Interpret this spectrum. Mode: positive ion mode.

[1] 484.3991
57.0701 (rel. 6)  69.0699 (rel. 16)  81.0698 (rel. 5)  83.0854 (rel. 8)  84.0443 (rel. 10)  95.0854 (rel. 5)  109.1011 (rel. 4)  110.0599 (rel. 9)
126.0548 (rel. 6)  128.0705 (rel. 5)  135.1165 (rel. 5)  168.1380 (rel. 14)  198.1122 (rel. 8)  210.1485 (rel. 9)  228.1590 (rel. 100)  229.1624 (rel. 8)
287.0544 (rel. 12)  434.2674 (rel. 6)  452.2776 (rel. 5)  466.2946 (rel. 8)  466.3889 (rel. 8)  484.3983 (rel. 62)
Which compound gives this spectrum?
Ion formula probably C28H54NO5+. Observed at 515 s.
Assigned peaks: 484.3983 = C28H54NO5+ precursor; 466.3889 = C28H52NO4+ loss of H2O; 228.1590 = C12H22NO3+; 210.1485 = C12H20NO2+; 198.1122 = C10H16NO3+; 168.1380 = C10H18NO+; 135.1165 = C10H15+; 128.0705 = C6H10NO2+; 126.0548 = C6H8NO2+; 110.0599 = C6H8NO+; 109.1011 = C8H13+; 95.0854 = C7H11+; 84.0443 = C4H6NO+; 83.0854 = C6H11+; 81.0698 = C6H9+; 69.0699 = C5H9+; 57.0701 = C4H9+

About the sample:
Source: Alternaria
Mass spectrometer: Q Exactive
Time: 3 weeks
Method: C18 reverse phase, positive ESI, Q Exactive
Extract: ethyl acetate
Material: fungal culture extract
Project: Chemical and Genetic Fungal Diversity
